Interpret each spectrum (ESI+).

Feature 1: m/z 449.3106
30-100%: 431.2999 [C24H39N4O3+ (loss of H2O)]; 449.3098 [C24H41N4O4+ (precursor)] | 10-30%: 322.2475 [C18H32N3O2+ (loss of C6H9NO2)] | 0-10%: 178.1219 [C11H16NO+]; 180.1375 [C11H18NO+]; 196.1324 [C11H18NO2+]; 205.1326; 209.1642; 210.1481 [C12H20NO2+]; 223.1434 [C12H19N2O2+]; 240.1698 [C12H22N3O2+]; 252.1691; 253.1537 [C13H21N2O3+ (loss of C11H20N2O)]; 305.2207; 307.2003 [C17H27N2O3+ (loss of C7H14N2O)]; 332.1953 [C18H26N3O3+ (loss of C6H15NO)]; 349.2218 [C18H29N4O3+ (loss of C6H12O)]; 361.2218 [C19H29N4O3+ (loss of C5H12O)]
Interpretation: Ion formula C24H41N4O4+; adduct and structure open. (p = 0.99). tR 4.0 min.

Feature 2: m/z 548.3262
30-100%: 73.0279 [C3H5O2+]; 89.0591 [C4H9O2+]; 117.0540 [C5H9O3+]; 133.0853 [C6H13O3+]; 209.1643; 322.2473; 435.3318 | 10-30%: 103.0384 [C4H7O3+]; 103.0747 [C5H11O2+]; 114.0908; 177.1115 [C8H17O4+]; 196.1686 [C12H22NO+]; 210.1488 [C12H20NO2+]; 223.1434; 226.1921; 323.2316; 326.2805; 339.2743
Interpretation: Ion formula C23H50NO13+; adduct and structure open. Class: Carboxylic acids and derivatives. (p = 0.98). tR 4.4 min.

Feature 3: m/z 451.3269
30-100%: 208.1324 [C12H18NO2+]; 433.3148 [C24H41N4O3+ (loss of H2O)]; 451.3248 [C24H43N4O4+ (precursor)] | 10-30%: 210.1480 [C12H20NO2+]; 227.1745 [C12H23N2O2+]; 228.1585 [C12H22NO3+]; 337.2108 [C18H29N2O4+ (loss of C6H14N2)]; 354.2372 [C18H32N3O4+ (loss of C6H11N)] | 0-10%: 114.0910 [C6H12NO+]; 207.1483 [C12H19N2O+]; 209.1637 [C12H21N2O+]; 226.1906 [C12H24N3O+]; 244.2006 [C12H26N3O2+]; 320.2320 [C18H30N3O2+ (loss of C6H13NO2)]; 324.2636 [C18H34N3O2+ (loss of C6H9NO2)]; 334.2116 [C18H28N3O3+ (loss of C6H15NO)]; 336.2275 [C18H30N3O3+ (loss of C6H13NO)]; 338.2430 [C18H32N3O3+ (loss of C6H11NO)]
Interpretation: C24H43N4O4+; most likely C24H42N4O4 as [M+H]+. No structure assigned. Class: Lactams. (p = 0.97). tR 4.0 min.
Chance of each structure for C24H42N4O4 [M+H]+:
  0.17 O=C1CCCCC(=O)NCCCCCCNC(=O)CCCCC(=O)NCCCCC=CN1 (in silico)
  0.83 something else

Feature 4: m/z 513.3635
30-100%: 142.1222 [C8H16NO+]; 210.1483 [C12H20NO2+]; 228.1588 [C12H22NO3+]; 269.1851 [C14H25N2O3+]; 337.2108 [C18H29N2O4+ (loss of C8H20N2O2)] | 10-30%: 159.1487 [C8H19N2O+]; 245.1852 [C12H25N2O3+]; 268.2011 [C14H26N3O2+]; 336.2270 [C18H30N3O3+ (loss of C8H19NO3)]; 355.2214 [C18H31N2O5+ (loss of C8H18N2O)]; 368.2892 [C20H38N3O3+ (loss of C6H11NO3)]; 495.3527 [C26H47N4O5+ (loss of H2O)]; 513.3626 [C26H49N4O6+ (precursor)] | 0-10%: 209.1642 [C12H21N2O+]; 211.1517; 227.1748 [C12H23N2O2+]; 270.1885; 385.3160 [C20H41N4O3+ (loss of C6H8O3)]
Interpretation: C26H49N4O6+; most likely C26H48N4O6 as [M+H]+. No structure assigned. Class: Fatty Acyls. (p = 0.98). tR 4.4 min.

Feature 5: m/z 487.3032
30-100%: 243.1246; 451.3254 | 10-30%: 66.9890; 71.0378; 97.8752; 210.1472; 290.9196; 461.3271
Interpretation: No annotation. tR 4.5 min.

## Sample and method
Source given for the study: environmental samples
MS platform: LTQ Orbitrap Elite
Run details: setting: coastal air; latitude and longitude as deposited: 32.63 N, 117.14 W; method: LC-MS/MS positive mode, LTQ Orbitrap Elite; material: aerosol
Title: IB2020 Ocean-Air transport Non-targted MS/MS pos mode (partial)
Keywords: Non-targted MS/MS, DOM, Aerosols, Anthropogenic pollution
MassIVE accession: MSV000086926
